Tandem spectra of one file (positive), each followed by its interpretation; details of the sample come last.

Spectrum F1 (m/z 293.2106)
m/z 55.019  12.9 = C3H3O+; 55.055  19.1 = C4H7+; 67.055  26.0 = C5H7+; 69.071  12.2 = C5H9+; 79.055  29.7 = C6H7+; 81.070  27.8 = C6H9+; 83.086  8.8 = C6H11+; 91.055  17.5 = C7H7+; 93.070  18.3 = C7H9+; 95.049  9.6 = C6H7O+; 95.086  17.2 = C7H11+; 97.065  19.0 = C6H9O+; 97.102  10.6 = C7H13+; 105.070  19.1 = C8H9+; 107.086  44.9 = C8H11+; 119.086  11.6 = C9H11+; 121.101  8.0 = C9H13+; 122.036  8.5; 125.096  8.2 = C8H13O+; 133.101  16.5 = C10H13+; 137.060  100.0 = C8H9O2+; 145.101  11.0 = C11H13+; 147.117  9.2 = C11H15+; 149.096  13.4 = C10H13O+; 209.117  8.7 = C12H17O3+ loss of C6H12; 237.111  10.1; 275.200  52.6 = C18H27O2+ loss of H2O; 293.210  25.5 = precursor.
Annotation: Ion formula C18H29O3+; adduct and structure open. (p = 1.00). Energy setting: 27.5.

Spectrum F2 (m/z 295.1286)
m/z 56.966  11.5; 67.055  9.1 = C5H7+; 68.050  10.9 = C4H6N+; 69.034  10.7 = C4H5O+; 70.066  6.8 = C4H8N+; 79.055  8.0 = C6H7+; 81.034  14.1 = C5H5O+; 81.070  7.0 = C6H9+; 84.081  100.0 = C5H10N+; 85.029  11.9 = C4H5O2+; 91.055  10.7 = C7H7+; 97.029  9.2 = C5H5O2+; 98.976  10.1; 110.071  13.9; 114.055  8.0 = C5H8NO2+; 116.986  8.6; 119.019  6.7; 130.086  20.0 = C6H12NO2+; 136.076  21.7 = C8H10NO+; 148.075  12.4 = C9H10NO+; 149.059  6.9 = C9H9O2+; 154.086  64.0 = C8H12NO2+; 164.070  8.5 = C9H10NO2+; 166.086  46.3 = C9H12NO2+; 205.097  7.8 = C11H13N2O2+ loss of C3H6O3; 250.143  12.2; 277.118  33.1 = C14H17N2O4+ loss of H2O; 295.129  32.6 = precursor.
Annotation: C14H19N2O5+; most likely C14H18N2O5 as [M+H]+. No structure assigned. (p = 0.84). Energy setting: 27.5.

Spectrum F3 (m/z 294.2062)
m/z 81.070  2.6; 94.042  2.4; 122.036  7.8; 137.060  100.0 = C8H9O2+.
Annotation: Ion formula C17H28NO3+; adduct and structure open. Class: Phenols. (p = 1.00). Energy setting: 27.5.

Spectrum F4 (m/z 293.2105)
m/z 55.019  9.6 = C3H3O+; 55.055  23.2 = C4H7+; 67.055  44.2 = C5H7+; 69.071  24.2 = C5H9+; 79.055  42.8 = C6H7+; 81.070  100.0 = C6H9+; 83.086  12.3 = C6H11+; 91.055  30.8 = C7H7+; 93.070  29.4 = C7H9+; 95.050  19.5 = C6H7O+; 95.086  30.2 = C7H11+; 105.070  36.7 = C8H9+; 107.086  22.2 = C8H11+; 109.065  28.5 = C7H9O+; 109.101  14.6 = C8H13+; 117.070  10.5 = C9H9+; 119.086  28.3 = C9H11+; 121.101  15.7 = C9H13+; 123.080  16.6 = C8H11O+; 131.086  11.9 = C10H11+; 133.101  19.2 = C10H13+; 137.096  9.3 = C9H13O+; 145.101  10.3 = C11H13+; 147.116  23.7 = C11H15+; 149.096  11.3 = C10H13O+; 163.112  10.2 = C11H15O+; 275.200  69.3 = C18H27O2+ loss of H2O; 293.210  32.7 = precursor.
Annotation: Ion formula C18H29O3+; adduct and structure open. (p = 1.00). Energy setting: 27.5.

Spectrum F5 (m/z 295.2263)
m/z 55.055  20.7 = C4H7+; 67.055  40.9 = C5H7+; 69.071  15.4 = C5H9+; 71.086  43.2 = C5H11+; 79.055  44.5 = C6H7+; 81.070  47.5 = C6H9+; 83.050  10.8 = C5H7O+; 83.086  11.8 = C6H11+; 91.055  25.3 = C7H7+; 93.070  56.7 = C7H9+; 95.050  9.4 = C6H7O+; 95.086  30.7 = C7H11+; 97.065  9.6 = C6H9O+; 99.081  31.1 = C6H11O+; 105.070  14.7 = C8H9+; 107.086  32.2 = C8H11+; 109.102  13.3 = C8H13+; 119.085  14.4 = C9H11+; 121.101  33.4 = C9H13+; 133.101  12.3 = C10H13+; 135.117  33.5 = C10H15+; 145.101  8.2 = C11H13+; 149.132  9.6 = C11H17+; 151.111  13.8 = C10H15O+; 161.132  13.9 = C12H17+; 163.112  8.2 = C11H15O+; 179.143  100.0 = C12H19O+; 277.216  33.4 = C18H29O2+ loss of H2O.
Annotation: C18H31O3+; most likely C18H30O3 as [M+H]+. No structure assigned. (p = 0.91). Energy setting: 27.5.

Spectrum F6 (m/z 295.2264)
m/z 55.019  34.7 = C3H3O+; 55.055  53.5 = C4H7+; 67.055  100.0 = C5H7+; 69.071  42.4 = C5H9+; 71.086  30.9 = C5H11+; 79.055  59.6 = C6H7+; 81.034  20.6 = C5H5O+; 81.070  82.3 = C6H9+; 83.050  24.8 = C5H7O+; 83.086  35.7 = C6H11+; 91.055  49.2 = C7H7+; 93.070  75.8 = C7H9+; 95.050  26.7 = C6H7O+; 95.086  61.1 = C7H11+; 99.081  22.9 = C6H11O+; 105.070  38.9 = C8H9+; 107.086  43.1 = C8H11+; 109.101  25.8 = C8H13+; 111.081  36.5 = C7H11O+; 119.085  29.8 = C9H11+; 121.101  27.3 = C9H13+; 133.101  34.2 = C10H13+; 135.117  19.8 = C10H15+; 149.132  19.6 = C11H17+; 151.111  26.0 = C10H15O+; 161.133  21.1 = C12H17+; 277.216  87.6 = C18H29O2+ loss of H2O; 295.226  46.4 = precursor.
Annotation: Ion formula C18H31O3+; adduct and structure open. (p = 1.00). Energy setting: 27.5.

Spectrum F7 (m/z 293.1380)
m/z 53.039  2.8; 55.055  24.1 = C4H7+; 67.055  3.1; 69.034  4.3 = C4H5O+; 73.065  9.3 = C4H9O+; 79.055  4.2 = C6H7+; 81.034  14.0 = C5H5O+; 81.070  2.4; 85.029  2.1; 91.055  5.8 = C7H7+; 93.070  8.2 = C7H9+; 95.086  2.3; 105.070  3.3; 107.086  2.3; 109.029  5.0 = C6H5O2+; 119.086  3.0; 121.028  6.1 = C7H5O2+; 121.101  9.1 = C9H13+; 129.070  3.1; 131.086  4.6 = C10H11+; 149.023  100.0 = C8H5O3+; 149.096  3.9; 161.060  5.3 = C10H9O2+; 175.075  19.4 = C11H11O2+; 203.070  24.1 = C12H11O3+ loss of C4H10O2; 275.128  2.8; 293.139  8.2 = precursor.
Annotation: Ion formula C16H21O5+; adduct and structure open. (p = 1.00). Energy setting: 27.5.

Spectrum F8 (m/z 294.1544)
m/z 55.055  3.2; 60.045  3.9; 69.034  4.5 = C4H5O+; 72.045  9.9 = C3H6NO+; 72.081  10.7 = C4H10N+; 73.065  6.7 = C4H9O+; 81.034  3.2; 84.081  6.1 = C5H10N+; 85.029  9.9 = C4H5O2+; 90.092  10.8 = C4H12NO+; 97.029  4.6 = C5H5O2+; 98.976  2.8; 114.092  50.6 = C6H12NO+; 116.986  2.4; 127.039  2.0; 132.102  100.0 = C6H14NO2+; 145.050  2.1; 155.047  2.0; 177.060  4.0.
Annotation: C12H24NO7+; most likely C12H23NO7 as [M+H]+. No structure assigned. Class: Organooxygen compounds. (p = 0.97). Energy setting: 27.5.
Ranked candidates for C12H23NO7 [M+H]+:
  CC(=O)NCCCCOC1OC(CO)C(O)C(O)C1O (in silico): 16%
  something else: 84%

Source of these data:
Source given for the study: Catalpa ovata
Instrument: Q Exactive
Title: Reference metabolome of Catalpa ovata, several tissues, redundant spectra removed
